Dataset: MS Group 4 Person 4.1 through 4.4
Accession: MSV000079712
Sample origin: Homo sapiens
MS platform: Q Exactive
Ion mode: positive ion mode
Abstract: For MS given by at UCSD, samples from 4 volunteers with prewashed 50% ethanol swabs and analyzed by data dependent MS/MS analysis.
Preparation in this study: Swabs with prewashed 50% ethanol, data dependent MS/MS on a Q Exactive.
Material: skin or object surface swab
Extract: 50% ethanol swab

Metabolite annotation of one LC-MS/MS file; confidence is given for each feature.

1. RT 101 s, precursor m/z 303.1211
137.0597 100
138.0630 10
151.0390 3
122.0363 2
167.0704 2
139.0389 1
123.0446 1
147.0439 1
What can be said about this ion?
Ion C17H19O5+, likely [M+H]+ of C17H18O5; structure open. (p = 0.98).
Peaks: m/z 137.0597 C8H9O2+

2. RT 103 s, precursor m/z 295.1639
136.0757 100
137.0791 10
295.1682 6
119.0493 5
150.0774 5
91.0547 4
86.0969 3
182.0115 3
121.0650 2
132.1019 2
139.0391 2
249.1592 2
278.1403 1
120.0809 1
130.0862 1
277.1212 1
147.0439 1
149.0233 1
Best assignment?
Putatively H-Tyr-Leu-OH (C15H22N2O4, [M+H]+): CC(C)CC(NC(=O)C(N)Cc1ccc(O)cc1)C(=O)O The isomer H-Tyr-Ile-OH (CCC(C)C(NC(=O)C(N)Cc1ccc(O)cc1)C(=O)O) fits about as well. Compound class: Organic acids and derivatives / Carboxylic acids and derivatives.
Peaks: m/z 86.0969 C5H12N+; m/z 91.0547 C7H7+; m/z 119.0493 C8H7O+; m/z 121.0650 C8H9O+; m/z 130.0862 C6H12NO2+; m/z 132.1019 C6H14NO2+; m/z 136.0757 C8H10NO+; m/z 147.0439 C9H7O2+; m/z 249.1592 C14H21N2O2+ loss of CH2O2; m/z 295.1682 precursor

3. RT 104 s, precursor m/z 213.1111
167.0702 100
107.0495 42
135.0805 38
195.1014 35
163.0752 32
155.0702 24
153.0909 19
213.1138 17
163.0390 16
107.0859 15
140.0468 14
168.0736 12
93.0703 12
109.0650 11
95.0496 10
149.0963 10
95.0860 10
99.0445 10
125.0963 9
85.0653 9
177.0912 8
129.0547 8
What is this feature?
Ion C11H17O4+, likely [M+H]+ of C11H16O4; structure open. (p = 0.96).
Peaks: m/z 85.0653 C5H9O+; m/z 93.0703 C7H9+; m/z 95.0496 C6H7O+; m/z 95.0860 C7H11+; m/z 99.0445 C5H7O2+; m/z 107.0495 C7H7O+; m/z 107.0859 C8H11+; m/z 109.0650 C7H9O+; m/z 125.0963 C8H13O+ loss of C3H4O3; m/z 129.0547 C6H9O3+ loss of C5H8O; m/z 135.0805 C9H11O+ loss of C2H6O3; m/z 140.0468 C7H8O3+•; m/z 149.0963 C10H13O+ loss of CH2O2 + H2O; m/z 153.0909 C9H13O2+ loss of C2H4O2; m/z 155.0702 C8H11O3+ loss of C3H6O; m/z 163.0752 C10H11O2+ loss of CH6O2; m/z 167.0702 C9H11O3+ loss of C2H6O; m/z 177.0912 C11H13O2+ loss of 2 H2O; m/z 195.1014 C11H15O3+ loss of H2O; m/z 213.1138 precursor

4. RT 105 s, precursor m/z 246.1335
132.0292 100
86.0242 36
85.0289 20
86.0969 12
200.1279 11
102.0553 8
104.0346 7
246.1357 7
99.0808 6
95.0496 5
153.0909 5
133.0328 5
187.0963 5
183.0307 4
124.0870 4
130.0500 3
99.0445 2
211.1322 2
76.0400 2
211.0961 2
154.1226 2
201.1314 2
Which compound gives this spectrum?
Ion C11H20NO5+, likely [M+H]+ of C11H19NO5; structure open. (p = 0.97).
Peaks: m/z 85.0289 C4H5O2+; m/z 86.0242 C3H4NO2+; m/z 86.0969 C5H12N+; m/z 95.0496 C6H7O+; m/z 99.0808 C6H11O+; m/z 102.0553 C4H8NO2+; m/z 104.0346 C3H6NO3+; m/z 132.0292 C4H6NO4+; m/z 153.0909 C9H13O2+ loss of C2H7NO3; m/z 187.0963 C9H15O4+ loss of C2H5NO; m/z 200.1279 C10H18NO3+ loss of CH2O2; m/z 246.1357 precursor
Candidates for C11H19NO5 [M+H]+, with the chance of each: CCCCCC(=O)CC(NCC(=O)O)C(=O)O (in silico) 0.20; something else 0.80

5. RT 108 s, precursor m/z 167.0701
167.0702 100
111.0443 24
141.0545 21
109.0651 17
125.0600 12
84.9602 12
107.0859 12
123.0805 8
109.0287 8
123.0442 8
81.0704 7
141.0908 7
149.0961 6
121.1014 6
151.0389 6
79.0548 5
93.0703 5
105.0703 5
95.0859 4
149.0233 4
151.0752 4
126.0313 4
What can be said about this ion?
Precursor ion composition C9H11O3+; no structure assigned. Possibly an in-source product of 3.
Peaks: m/z 79.0548 C6H7+ loss of C3H4O3; m/z 81.0704 C6H9+ loss of C3H2O3; m/z 93.0703 C7H9+ loss of C2H2O3; m/z 95.0859 C7H11+ loss of C2O3; m/z 105.0703 C8H9+ loss of CH2O3; m/z 109.0287 C6H5O2+ loss of C3H6O; m/z 109.0651 C7H9O+ loss of C2H2O2; m/z 111.0443 C6H7O2+ loss of C3H4O; m/z 123.0442 C7H7O2+ loss of C2H4O; m/z 123.0805 C8H11O+ loss of CO2; m/z 125.0600 C7H9O2+ loss of C2H2O; m/z 126.0313 C6H6O3+•; m/z 141.0545 C7H9O3+ loss of C2H2; m/z 151.0389 C8H7O3+ loss of CH4; m/z 167.0702 precursor

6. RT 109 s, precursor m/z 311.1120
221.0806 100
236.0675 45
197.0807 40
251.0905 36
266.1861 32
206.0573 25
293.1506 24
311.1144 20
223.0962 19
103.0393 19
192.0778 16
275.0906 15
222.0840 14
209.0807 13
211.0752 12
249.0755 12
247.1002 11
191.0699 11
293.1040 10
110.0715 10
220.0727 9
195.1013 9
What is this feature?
Composition C15H19O7+; not identified further. (p = 0.99).
Peaks: m/z 103.0393 C4H7O3+; m/z 191.0699 C11H11O3+; m/z 192.0778 C11H12O3+•; m/z 195.1013 C11H15O3+; m/z 197.0807 C10H13O4+; m/z 206.0573 C11H10O4+•; m/z 209.0807 C11H13O4+; m/z 211.0752 C14H11O2+; m/z 221.0806 C12H13O4+ loss of C3H6O3; m/z 223.0962 C12H15O4+ loss of C3H4O3; m/z 236.0675 C12H12O5+•; m/z 249.0755 C13H13O5+ loss of C2H6O2; m/z 275.0906 C15H15O5+ loss of 2 H2O; m/z 311.1144 precursor

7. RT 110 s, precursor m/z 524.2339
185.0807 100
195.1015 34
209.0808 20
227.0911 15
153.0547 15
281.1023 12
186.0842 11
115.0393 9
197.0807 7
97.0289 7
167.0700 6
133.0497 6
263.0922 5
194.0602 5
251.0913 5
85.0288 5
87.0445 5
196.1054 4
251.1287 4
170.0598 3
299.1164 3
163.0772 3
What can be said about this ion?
Level 3: related to the [M+NH4]+ ion of Kelampayoside A, COc1cc(OC2OC(COC3OCC(O)(CO)C3O)C(O)C(O)C2O)cc(OC)c1OC, with +C2H4 (+28.0313 Da). Formula C22H34O13, [M+NH4]+. The link is tentative.
Peaks: m/z 85.0288 C4H5O2+; m/z 87.0445 C4H7O2+; m/z 97.0289 C5H5O2+; m/z 115.0393 C5H7O3+; m/z 133.0497 C5H9O4+; m/z 153.0547 C8H9O3+; m/z 167.0700 C9H11O3+; m/z 170.0598 C11H8NO+; m/z 185.0807 C9H13O4+; m/z 194.0602 C13H8NO+; m/z 195.1015 C11H15O3+; m/z 197.0807 C10H13O4+; m/z 209.0808 C11H13O4+; m/z 227.0911 C11H15O5+; m/z 251.0913 C13H15O5+; m/z 263.0922 C14H15O5+; m/z 281.1023 C14H17O6+

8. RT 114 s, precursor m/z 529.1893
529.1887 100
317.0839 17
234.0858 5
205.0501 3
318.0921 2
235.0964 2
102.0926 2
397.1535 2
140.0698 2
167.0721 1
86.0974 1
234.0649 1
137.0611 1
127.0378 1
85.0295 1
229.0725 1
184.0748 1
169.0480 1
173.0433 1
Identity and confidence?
Ion C22H34NaO13+, likely [M+Na]+ of C22H34O13; structure open. (p = 0.93).
Peaks: m/z 205.0501 C11H9O4+; m/z 234.0858 C11H15NaO4+•; m/z 235.0964 C13H15O4+; m/z 317.0839 C11H18NaO9+; m/z 529.1887 precursor

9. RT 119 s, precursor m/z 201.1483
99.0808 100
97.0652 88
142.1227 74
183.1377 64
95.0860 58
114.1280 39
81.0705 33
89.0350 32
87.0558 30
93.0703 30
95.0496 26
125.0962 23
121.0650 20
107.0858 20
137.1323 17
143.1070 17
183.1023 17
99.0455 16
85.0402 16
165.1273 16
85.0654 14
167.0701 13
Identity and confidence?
Ion C11H21O3+, likely [M+H]+ of C11H20O3; structure open. (p = 0.99).
Peaks: m/z 81.0705 C6H9+; m/z 85.0654 C5H9O+; m/z 93.0703 C7H9+; m/z 95.0496 C6H7O+; m/z 95.0860 C7H11+; m/z 97.0652 C6H9O+; m/z 99.0808 C6H11O+; m/z 107.0858 C8H11+ loss of C3H10O3; m/z 121.0650 C8H9O+ loss of C3H12O2; m/z 125.0962 C8H13O+ loss of C3H8O2; m/z 137.1323 C10H17+ loss of CH2O2 + H2O; m/z 143.1070 C8H15O2+ loss of C3H6O; m/z 165.1273 C11H17O+ loss of 2 H2O; m/z 183.1377 C11H19O2+ loss of H2O

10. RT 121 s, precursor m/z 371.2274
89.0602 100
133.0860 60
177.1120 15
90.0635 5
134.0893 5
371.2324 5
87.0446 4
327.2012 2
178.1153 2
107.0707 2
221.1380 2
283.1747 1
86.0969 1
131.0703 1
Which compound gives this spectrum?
Composition C16H35O9+; not identified further. Likely class: Organooxygen compounds. (p = 0.99).
Peaks: m/z 87.0446 C4H7O2+; m/z 89.0602 C4H9O2+; m/z 133.0860 C6H13O3+; m/z 177.1120 C8H17O4+; m/z 371.2324 precursor

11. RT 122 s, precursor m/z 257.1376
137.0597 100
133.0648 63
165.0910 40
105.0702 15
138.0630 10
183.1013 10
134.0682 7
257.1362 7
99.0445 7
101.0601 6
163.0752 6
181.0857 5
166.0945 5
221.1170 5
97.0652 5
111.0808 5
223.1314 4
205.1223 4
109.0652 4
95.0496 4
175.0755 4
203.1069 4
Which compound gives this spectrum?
Ion C13H21O5+, likely [M+H]+ of C13H20O5; structure open. (p = 0.99).
Peaks: m/z 95.0496 C6H7O+; m/z 97.0652 C6H9O+; m/z 99.0445 C5H7O2+; m/z 101.0601 C5H9O2+; m/z 105.0702 C8H9+; m/z 109.0652 C7H9O+; m/z 111.0808 C7H11O+; m/z 133.0648 C9H9O+; m/z 137.0597 C8H9O2+; m/z 163.0752 C10H11O2+ loss of C3H10O3; m/z 165.0910 C10H13O2+ loss of C3H8O3; m/z 175.0755 C11H11O2+ loss of C2H10O3; m/z 181.0857 C10H13O3+ loss of C3H8O2; m/z 183.1013 C10H15O3+ loss of C3H6O2; m/z 221.1170 C13H17O3+ loss of 2 H2O; m/z 257.1362 precursor
Candidates for C13H20O5 [M+H]+, with the chance of each: 2-[4-(3-Hydroxypropyl)-2-methoxyphenoxy]-1,3-propanediol, COc1cc(CCCO)ccc1OC(CO)CO 0.18; something else 0.82

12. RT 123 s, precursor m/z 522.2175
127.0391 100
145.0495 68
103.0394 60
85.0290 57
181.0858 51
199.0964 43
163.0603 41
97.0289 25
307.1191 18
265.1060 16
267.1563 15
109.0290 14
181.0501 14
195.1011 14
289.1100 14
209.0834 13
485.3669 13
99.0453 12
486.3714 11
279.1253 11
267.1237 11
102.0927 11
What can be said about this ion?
Ion C22H36NO13+, likely [M+NH4]+ of C22H32O13; structure open. (p = 0.98).
Peaks: m/z 85.0290 C4H5O2+; m/z 97.0289 C5H5O2+; m/z 103.0394 C4H7O3+; m/z 109.0290 C6H5O2+; m/z 127.0391 C6H7O3+; m/z 145.0495 C6H9O4+; m/z 163.0603 C6H11O5+; m/z 181.0501 C9H9O4+; m/z 181.0858 C10H13O3+; m/z 195.1011 C11H15O3+; m/z 199.0964 C10H15O4+; m/z 209.0834 C14H11NO+•; m/z 267.1237 C14H19O5+; m/z 279.1253 C18H17NO2+•
